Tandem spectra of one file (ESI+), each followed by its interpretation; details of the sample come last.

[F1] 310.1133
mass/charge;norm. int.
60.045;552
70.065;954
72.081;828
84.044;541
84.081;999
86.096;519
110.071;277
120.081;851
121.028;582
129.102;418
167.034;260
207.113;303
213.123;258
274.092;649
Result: Ion formula C11H20NO9+; adduct and structure open. This ion alone may not settle the call. Estimated probability 0.93. Retention time: 52 s.
Annotated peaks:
  274.092: C11H16NO7+
  167.034: C8H7O4+
  121.028: C7H5O2+
  120.081: C8H10N+
  86.096: C5H12N+
  84.081: C5H10N+
  84.044: C4H6NO+
  72.081: C4H10N+
  70.065: C4H8N+
  60.045: C2H6NO+

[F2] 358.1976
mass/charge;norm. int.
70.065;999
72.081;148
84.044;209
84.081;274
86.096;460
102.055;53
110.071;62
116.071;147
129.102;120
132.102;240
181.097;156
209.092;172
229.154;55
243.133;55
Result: Ion C16H28N3O6+, likely [M+H]+ of C16H27N3O6; structure open. Estimated probability 0.96. Retention time: 107 s.
Chance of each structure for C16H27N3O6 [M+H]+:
  Pro-Glu-Ile, CCC(C)C(NC(=O)C(CCC(=O)O)NC(=O)C1CCCN1)C(=O)O: 12%
  Glu-Ile-Pro, CCC(C)C(NC(=O)C(N)CCC(=O)O)C(=O)N1CCCC1C(=O)O: 3%
  other: 85%
Annotated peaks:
  243.133: C11H19N2O4+
  229.154: C11H21N2O3+
  209.092: C10H13N2O3+
  181.097: C9H13N2O2+
  132.102: C6H14NO2+
  129.102: C6H13N2O+
  116.071: C5H10NO2+
  110.071: C5H8N3+
  102.055: C4H8NO2+
  86.096: C5H12N+
  84.081: C5H10N+
  84.044: C4H6NO+
  72.081: C4H10N+
  70.065: C4H8N+

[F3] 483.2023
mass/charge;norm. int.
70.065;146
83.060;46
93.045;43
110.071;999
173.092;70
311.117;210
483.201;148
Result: Ion C20H31N6O6S+, likely [M+H]+ of C20H30N6O6S; structure open. Class: Carboxylic acids and derivatives. Estimated probability 0.98. Retention time: 107 s.
Chance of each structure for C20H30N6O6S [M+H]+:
  CSCCC(NC(C)=O)C(=O)NC(Cc1cnc[nH]1)C(=O)N1CCCC1C(=O)NCC(=O)O (in silico): 23%
  other: 77%
Annotated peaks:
  483.201: C20H31N6O6S+ (precursor)
  311.117: C13H19N4O3S+
  173.092: C7H13N2O3+
  110.071: C5H8N3+
  93.045: C5H5N2+
  83.060: C4H7N2+
  70.065: C4H8N+

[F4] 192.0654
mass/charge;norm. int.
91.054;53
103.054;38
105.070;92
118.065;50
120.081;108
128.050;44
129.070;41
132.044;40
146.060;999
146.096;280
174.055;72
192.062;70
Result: Ion C10H10NO3+, likely [M+H]+ of C10H9NO3; structure open. Estimated probability 0.85. Retention time: 10 s.
Chance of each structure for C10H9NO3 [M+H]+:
  (2-oxo-2,3-dihydro-1H-indol-3-yl)acetic acid, O=C(O)CC1C(O)=Nc2ccccc21: 42%
  5-hydroxyindole-3-acetic acid, O=C(O)Cc1c[nH]c2ccc(O)cc12: 10%
  other: 48%
Annotated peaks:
  174.055: C10H8NO2+
  146.060: C9H8NO+
  132.044: C8H6NO+
  128.050: C9H6N+
  120.081: C8H10N+
  118.065: C8H8N+
  105.070: C8H9+
  91.054: C7H7+

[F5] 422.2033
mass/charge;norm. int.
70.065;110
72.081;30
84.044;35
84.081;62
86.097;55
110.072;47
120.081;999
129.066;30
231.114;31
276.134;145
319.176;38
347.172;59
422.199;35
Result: Ion C19H28N5O6+, likely [M+H]+ of C19H27N5O6; structure open. Class: Polypeptides. Estimated probability 0.99. Retention time: 112 s.
Annotated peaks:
  422.199: C19H28N5O6+ (precursor)
  347.172: C17H23N4O4+
  276.134: C14H18N3O3+
  120.081: C8H10N+
  110.072: C5H8N3+
  86.097: C5H12N+
  84.081: C5H10N+
  70.065: C4H8N+

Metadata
Sample origin: Mus musculus
Mass spectrometer: Q Exactive
Time: 89 days post infection
Material: small intestine tissue
Setting: ileum
Treatment: Trypanosoma cruzi infection
Health: Chagas disease
Method: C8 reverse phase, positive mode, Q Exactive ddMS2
Distance from anus: 15 cm
Data set: Mice GIMap Small-Intestine Positive
